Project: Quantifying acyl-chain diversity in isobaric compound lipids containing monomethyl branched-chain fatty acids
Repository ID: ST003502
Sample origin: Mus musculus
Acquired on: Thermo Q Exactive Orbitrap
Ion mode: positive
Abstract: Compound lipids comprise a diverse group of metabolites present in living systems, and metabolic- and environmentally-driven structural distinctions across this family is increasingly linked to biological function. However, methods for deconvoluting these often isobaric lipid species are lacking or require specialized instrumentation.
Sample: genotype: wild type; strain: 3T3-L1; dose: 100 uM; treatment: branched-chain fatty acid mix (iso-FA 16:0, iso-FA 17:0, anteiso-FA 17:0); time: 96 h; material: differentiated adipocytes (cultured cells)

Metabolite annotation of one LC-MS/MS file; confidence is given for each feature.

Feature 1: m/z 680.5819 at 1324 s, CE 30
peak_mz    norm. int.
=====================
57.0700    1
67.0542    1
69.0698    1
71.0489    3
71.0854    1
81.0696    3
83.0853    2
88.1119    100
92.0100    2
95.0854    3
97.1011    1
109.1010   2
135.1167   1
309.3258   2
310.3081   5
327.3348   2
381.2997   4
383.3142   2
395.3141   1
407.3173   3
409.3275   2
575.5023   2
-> Ion formula C41H78NO6+; adduct and structure open. Class: Glycerolipids.

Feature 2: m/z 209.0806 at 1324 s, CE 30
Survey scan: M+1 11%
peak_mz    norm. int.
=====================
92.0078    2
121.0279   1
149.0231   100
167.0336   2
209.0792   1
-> Likely formula C11H12O4 ([M+H]+, ion C11H13O4+). Class: Benzene and substituted derivatives.
Fragment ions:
  149.0231: C8H5O3+
  209.0792: C11H13O4+ (precursor)
Structure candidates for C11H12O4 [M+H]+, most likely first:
  2-propoxycarbonylbenzoic acid, CCCOC(=O)c1ccccc1C(=O)O (0.27)
  not listed (0.73)

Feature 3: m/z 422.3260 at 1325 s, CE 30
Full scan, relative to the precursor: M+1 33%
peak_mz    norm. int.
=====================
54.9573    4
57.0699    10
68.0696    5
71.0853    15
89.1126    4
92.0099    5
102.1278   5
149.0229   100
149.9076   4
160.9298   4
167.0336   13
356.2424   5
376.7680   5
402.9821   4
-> Likely formula C25H40O4 ([M+NH4]+, ion C25H44NO4+).
Fragment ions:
  57.0699: C4H9+
  71.0853: C5H11+
  149.0229: C8H5O3+
  167.0336: C8H7O4+

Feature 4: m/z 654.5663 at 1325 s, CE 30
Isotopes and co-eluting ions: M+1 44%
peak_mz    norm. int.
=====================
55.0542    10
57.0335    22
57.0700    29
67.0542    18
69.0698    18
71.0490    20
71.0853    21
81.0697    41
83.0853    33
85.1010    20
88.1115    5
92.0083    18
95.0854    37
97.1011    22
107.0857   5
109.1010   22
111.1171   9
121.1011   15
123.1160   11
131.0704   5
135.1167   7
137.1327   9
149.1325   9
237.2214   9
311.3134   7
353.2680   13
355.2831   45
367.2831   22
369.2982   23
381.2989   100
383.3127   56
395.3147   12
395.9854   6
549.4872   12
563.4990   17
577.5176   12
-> Likely formula C39H72O6 ([M+NH4]+, ion C39H76NO6+). Class: Glycerolipids.
Fragment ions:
  55.0542: C4H7+
  57.0335: C3H5O+
  57.0700: C4H9+
  67.0542: C5H7+
  69.0698: C5H9+
  71.0490: C4H7O+
  71.0853: C5H11+
  81.0697: C6H9+
  83.0853: C6H11+
  85.1010: C6H13+
  95.0854: C7H11+
  97.1011: C7H13+
  107.0857: C8H11+
  109.1010: C8H13+
  111.1171: C8H15+
  121.1011: C9H13+
  123.1160: C9H15+
  131.0704: C6H11O3+
  135.1167: C10H15+
  137.1327: C10H17+
  149.1325: C11H17+
  237.2214: C16H29O+
  353.2680: C21H37O4+
  355.2831: C21H39O4+
  367.2831: C22H39O4+
  369.2982: C22H41O4+
  381.2989: C23H41O4+
  395.3147: C24H43O4+
  549.4872: C35H65O4+
  577.5176: C37H69O4+

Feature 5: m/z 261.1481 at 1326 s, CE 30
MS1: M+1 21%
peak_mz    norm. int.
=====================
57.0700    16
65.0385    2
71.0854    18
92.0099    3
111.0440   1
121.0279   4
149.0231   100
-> Ion formula C16H21O3+; adduct and structure open. Class: Benzene and substituted derivatives.
Fragment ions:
  57.0700: C4H9+
  71.0854: C5H11+
  149.0231: C8H5O3+

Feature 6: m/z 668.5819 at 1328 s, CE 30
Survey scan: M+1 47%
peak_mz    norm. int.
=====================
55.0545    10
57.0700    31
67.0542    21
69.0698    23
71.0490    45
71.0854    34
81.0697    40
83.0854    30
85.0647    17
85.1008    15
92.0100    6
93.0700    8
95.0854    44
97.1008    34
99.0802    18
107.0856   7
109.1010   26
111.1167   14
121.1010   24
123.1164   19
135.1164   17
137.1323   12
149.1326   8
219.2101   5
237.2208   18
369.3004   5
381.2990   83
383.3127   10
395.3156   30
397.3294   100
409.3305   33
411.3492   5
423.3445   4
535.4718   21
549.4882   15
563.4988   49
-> Level 3: TG 37:1 | C40H74O6 | [M+NH4]+.
Fragment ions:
  55.0545: C4H7+
  57.0700: C4H9+
  67.0542: C5H7+
  69.0698: C5H9+
  71.0490: C4H7O+
  71.0854: C5H11+
  81.0697: C6H9+
  83.0854: C6H11+
  85.0647: C5H9O+
  85.1008: C6H13+
  93.0700: C7H9+
  95.0854: C7H11+
  97.1008: C7H13+
  99.0802: C6H11O+
  107.0856: C8H11+
  109.1010: C8H13+
  111.1167: C8H15+
  121.1010: C9H13+
  123.1164: C9H15+
  135.1164: C10H15+
  137.1323: C10H17+
  149.1326: C11H17+
  219.2101: C16H27+
  237.2208: C16H29O+
  381.2990: C23H41O4+
  395.3156: C24H43O4+
  397.3294: C24H45O4+
  409.3305: C25H45O4+
  535.4718: C34H63O4+
  549.4882: C35H65O4+

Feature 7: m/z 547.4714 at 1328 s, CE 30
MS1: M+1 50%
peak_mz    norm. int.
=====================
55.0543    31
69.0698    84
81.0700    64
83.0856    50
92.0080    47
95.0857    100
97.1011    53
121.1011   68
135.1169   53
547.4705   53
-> Ion formula C35H63O4+; adduct and structure open.
Fragment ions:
  55.0543: C4H7+
  69.0698: C5H9+
  81.0700: C6H9+
  83.0856: C6H11+
  95.0857: C7H11+
  97.1011: C7H13+
  121.1011: C9H13+
  135.1169: C10H15+
  547.4705: C35H63O4+ (precursor)

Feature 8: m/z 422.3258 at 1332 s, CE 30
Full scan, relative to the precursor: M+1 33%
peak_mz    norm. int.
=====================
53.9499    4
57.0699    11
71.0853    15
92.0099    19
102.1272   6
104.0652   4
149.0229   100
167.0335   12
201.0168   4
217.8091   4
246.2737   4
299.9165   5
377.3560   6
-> Likely formula C25H40O4 ([M+NH4]+, ion C25H44NO4+). Class: Benzene and substituted derivatives.
Fragment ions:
  57.0699: C4H9+
  71.0853: C5H11+
  149.0229: C8H5O3+
  167.0335: C8H7O4+

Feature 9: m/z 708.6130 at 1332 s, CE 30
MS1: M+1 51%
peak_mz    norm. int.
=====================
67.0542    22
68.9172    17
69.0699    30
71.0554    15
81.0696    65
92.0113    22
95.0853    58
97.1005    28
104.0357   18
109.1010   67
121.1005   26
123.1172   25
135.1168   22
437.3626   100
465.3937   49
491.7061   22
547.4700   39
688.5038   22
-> [M+NH4]+ of TG 40:2, C43H78O6 (rule-based lipid annotation).
Fragment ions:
  67.0542: C5H7+
  69.0699: C5H9+
  81.0696: C6H9+
  95.0853: C7H11+
  97.1005: C7H13+
  109.1010: C8H13+
  121.1005: C9H13+
  123.1172: C9H15+
  135.1168: C10H15+
  437.3626: C27H49O4+
  465.3937: C29H53O4+
  547.4700: C35H63O4+

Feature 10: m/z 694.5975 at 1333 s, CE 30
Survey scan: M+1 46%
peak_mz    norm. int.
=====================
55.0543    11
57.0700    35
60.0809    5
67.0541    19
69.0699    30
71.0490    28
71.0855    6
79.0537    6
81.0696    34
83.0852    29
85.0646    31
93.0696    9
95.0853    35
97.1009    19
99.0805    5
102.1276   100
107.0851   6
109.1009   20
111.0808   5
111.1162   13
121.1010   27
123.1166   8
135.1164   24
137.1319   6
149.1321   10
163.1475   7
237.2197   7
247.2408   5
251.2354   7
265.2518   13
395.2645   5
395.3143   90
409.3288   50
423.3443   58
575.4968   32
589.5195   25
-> Ion formula C42H80NO6+; adduct and structure open. Class: Glycerolipids.
Fragment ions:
  55.0543: C4H7+
  57.0700: C4H9+
  67.0541: C5H7+
  69.0699: C5H9+
  71.0490: C4H7O+
  71.0855: C5H11+
  79.0537: C6H7+
  81.0696: C6H9+
  83.0852: C6H11+
  85.0646: C5H9O+
  93.0696: C7H9+
  95.0853: C7H11+
  97.1009: C7H13+
  99.0805: C6H11O+
  107.0851: C8H11+
  109.1009: C8H13+
  111.0808: C7H11O+
  111.1162: C8H15+
  121.1010: C9H13+
  123.1166: C9H15+
  135.1164: C10H15+
  137.1319: C10H17+
  149.1321: C11H17+
  163.1475: C12H19+
  247.2408: C18H31+
  251.2354: C17H31O+
  265.2518: C18H33O+
  395.3143: C24H43O4+

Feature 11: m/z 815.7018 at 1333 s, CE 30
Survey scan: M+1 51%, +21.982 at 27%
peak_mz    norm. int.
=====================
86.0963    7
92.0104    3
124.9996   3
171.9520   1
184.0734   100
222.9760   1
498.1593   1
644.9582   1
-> Fragments are those of a sphingomyelin. Mass fits SM 42:1;O2, C47H95N2O6P, as [M+H]+.
Fragment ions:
  86.0963: C5H12N+
  184.0734: C5H15NO4P+

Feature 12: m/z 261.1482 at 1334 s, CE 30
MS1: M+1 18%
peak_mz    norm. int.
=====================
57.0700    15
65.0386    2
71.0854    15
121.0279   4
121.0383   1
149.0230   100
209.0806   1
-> Ion formula C16H21O3+; adduct and structure open. Class: Benzene and substituted derivatives.
Fragment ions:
  57.0700: C4H9+
  71.0854: C5H11+
  149.0230: C8H5O3+

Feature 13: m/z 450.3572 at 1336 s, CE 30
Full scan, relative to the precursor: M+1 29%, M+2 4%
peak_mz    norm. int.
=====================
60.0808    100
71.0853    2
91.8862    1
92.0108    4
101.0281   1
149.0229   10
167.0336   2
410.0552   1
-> Ion formula C27H48NO4+; adduct and structure open.
Fragment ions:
  60.0808: C3H10N+
  149.0229: C8H5O3+

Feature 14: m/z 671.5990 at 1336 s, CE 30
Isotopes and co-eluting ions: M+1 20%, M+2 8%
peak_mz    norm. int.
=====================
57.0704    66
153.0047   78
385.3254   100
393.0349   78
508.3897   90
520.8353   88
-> Not annotated.

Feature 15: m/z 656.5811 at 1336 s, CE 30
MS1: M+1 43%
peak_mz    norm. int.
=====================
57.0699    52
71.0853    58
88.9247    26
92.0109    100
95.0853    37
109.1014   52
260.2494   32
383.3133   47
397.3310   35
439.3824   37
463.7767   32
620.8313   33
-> Ion formula probably C39H78NO6+.
Fragment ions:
  57.0699: C4H9+
  71.0853: C5H11+
  95.0853: C7H11+
  109.1014: C8H13+
  260.2494: C19H32+•
  397.3310: C24H45O4+

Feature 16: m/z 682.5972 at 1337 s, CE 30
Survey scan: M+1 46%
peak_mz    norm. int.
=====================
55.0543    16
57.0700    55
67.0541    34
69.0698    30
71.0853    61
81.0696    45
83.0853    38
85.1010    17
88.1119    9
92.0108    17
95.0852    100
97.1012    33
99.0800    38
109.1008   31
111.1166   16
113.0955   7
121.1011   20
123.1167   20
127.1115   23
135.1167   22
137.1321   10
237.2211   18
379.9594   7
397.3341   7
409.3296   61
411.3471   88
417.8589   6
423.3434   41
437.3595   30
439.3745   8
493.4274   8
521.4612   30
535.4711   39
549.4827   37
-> Lipid: TG 38:1 (C41H76O6, [M+NH4]+).
Fragment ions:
  55.0543: C4H7+
  57.0700: C4H9+
  67.0541: C5H7+
  69.0698: C5H9+
  71.0853: C5H11+
  81.0696: C6H9+
  83.0853: C6H11+
  85.1010: C6H13+
  88.1119: C5H14N+
  95.0852: C7H11+
  97.1012: C7H13+
  99.0800: C6H11O+
  109.1008: C8H13+
  111.1166: C8H15+
  113.0955: C7H13O+
  121.1011: C9H13+
  123.1167: C9H15+
  127.1115: C8H15O+
  135.1167: C10H15+
  137.1321: C10H17+
  237.2211: C16H29O+
  409.3296: C25H45O4+
  411.3471: C25H47O4+
  535.4711: C34H63O4+

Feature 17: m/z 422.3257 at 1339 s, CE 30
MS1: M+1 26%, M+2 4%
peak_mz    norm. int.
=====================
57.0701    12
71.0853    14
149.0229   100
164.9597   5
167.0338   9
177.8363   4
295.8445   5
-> Likely formula C25H40O4 ([M+NH4]+, ion C25H44NO4+). Class: Benzene and substituted derivatives.
Fragment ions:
  57.0701: C4H9+
  71.0853: C5H11+
  149.0229: C8H5O3+
  167.0338: C8H7O4+

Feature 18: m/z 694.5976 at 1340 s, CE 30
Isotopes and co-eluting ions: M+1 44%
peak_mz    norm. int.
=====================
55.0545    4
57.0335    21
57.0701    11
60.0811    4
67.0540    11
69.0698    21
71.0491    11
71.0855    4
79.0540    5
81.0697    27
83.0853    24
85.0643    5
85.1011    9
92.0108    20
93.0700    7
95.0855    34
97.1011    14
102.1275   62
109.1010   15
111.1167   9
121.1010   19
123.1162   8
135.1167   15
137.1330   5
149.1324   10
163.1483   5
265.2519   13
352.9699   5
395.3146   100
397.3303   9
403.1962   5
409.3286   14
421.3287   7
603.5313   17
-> Ion formula C42H80NO6+; adduct and structure open.
Fragment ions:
  55.0545: C4H7+
  57.0335: C3H5O+
  57.0701: C4H9+
  67.0540: C5H7+
  69.0698: C5H9+
  71.0491: C4H7O+
  71.0855: C5H11+
  79.0540: C6H7+
  81.0697: C6H9+
  83.0853: C6H11+
  85.0643: C5H9O+
  85.1011: C6H13+
  93.0700: C7H9+
  95.0855: C7H11+
  97.1011: C7H13+
  109.1010: C8H13+
  111.1167: C8H15+
  121.1010: C9H13+
  123.1162: C9H15+
  135.1167: C10H15+
  137.1330: C10H17+
  149.1324: C11H17+
  163.1483: C12H19+
  265.2519: C18H33O+
  395.3146: C24H43O4+
  397.3303: C24H45O4+
